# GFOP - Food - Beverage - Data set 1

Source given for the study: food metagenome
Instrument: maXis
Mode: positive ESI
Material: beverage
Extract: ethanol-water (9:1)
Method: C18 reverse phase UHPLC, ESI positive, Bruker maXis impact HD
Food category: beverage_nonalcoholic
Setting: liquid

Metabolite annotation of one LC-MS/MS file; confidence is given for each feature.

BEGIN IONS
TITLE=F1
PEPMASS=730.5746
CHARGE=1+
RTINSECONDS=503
184.0730 999
307.2984 60 C21H39O+
339.2918 392
340.2908 147
367.3188 42 C23H43O3+
392.2918 111
393.2986 43 C24H41O4+
END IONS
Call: The ion is C41H81NO7P+. Estimated probability 0.91.

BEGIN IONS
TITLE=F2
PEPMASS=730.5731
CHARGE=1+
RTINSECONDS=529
184.0722 999 C5H15NO4P+
185.0761 68
265.2534 56 C18H33O+
307.3038 118
308.3026 100
339.2898 886 C21H39O3+
340.2920 213
367.3254 63
392.2908 142
589.5487 80 C39H73O3+ loss of C2H8NO4P
590.5570 60 C35H77NO3P+ loss of C6H4O4
END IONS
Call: The ion is C41H81NO7P+. Likely class: Glycerophospholipids. Estimated probability 0.99.

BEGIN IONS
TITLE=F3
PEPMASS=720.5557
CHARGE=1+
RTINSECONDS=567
184.0731 999
185.0754 61
439.3784 49 C27H51O4+
577.5187 190 C37H69O4+ loss of C2H10NO4P
578.5242 87
579.5272 40
717.6044 180
718.6042 125
720.5552 117 C39H79NO8P+ precursor
END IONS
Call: Level 3: PC 31:0 | C39H78NO8P | [M+H]+. Sum composition; the individual chains are not resolved.

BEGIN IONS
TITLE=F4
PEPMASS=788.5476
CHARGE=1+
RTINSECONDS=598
184.0729 999
185.0774 64
603.5355 190 C39H71O4+ loss of C3H8NO6P
604.5386 84
605.5499 172 C39H73O4+ loss of C3H6NO6P
606.5554 62
END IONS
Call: C42H79NO10P+; most likely C42H78NO10P as [M+H]+. No structure assigned. Likely class: Glycerophospholipids. Estimated probability 0.98.

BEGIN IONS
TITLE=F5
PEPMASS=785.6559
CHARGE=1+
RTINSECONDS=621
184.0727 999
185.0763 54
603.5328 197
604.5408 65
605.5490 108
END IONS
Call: Lipid: SM 40:2;O2 (C45H89N2O6P, [M+H]+). Sum composition; the individual chains are not resolved.

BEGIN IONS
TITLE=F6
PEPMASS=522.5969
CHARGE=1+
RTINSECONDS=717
270.3150 37 C18H40N+
271.3213 12
520.5825 9
522.5972 999 C36H76N+ precursor
END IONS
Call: The ion is C36H76N+. Likely class: Organonitrogen compounds. Estimated probability 0.99.

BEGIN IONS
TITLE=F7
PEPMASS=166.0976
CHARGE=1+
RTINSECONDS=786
83.0615 70 C4H7N2+ loss of C4H5NO
107.0604 118 C6H7N2+ loss of C2H5NO
109.0745 42 C6H9N2+ loss of C2H3NO
121.0745 65 C7H9N2+ loss of CH3NO
123.0775 60
124.0868 999 C6H10N3+ loss of C2H2O
125.0784 65
137.1107 60
147.0937 41
148.0839 103
164.1168 70
END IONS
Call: C8H12N3O+; most likely C8H11N3O as [M+H]+. No structure assigned. Estimated probability 0.96.
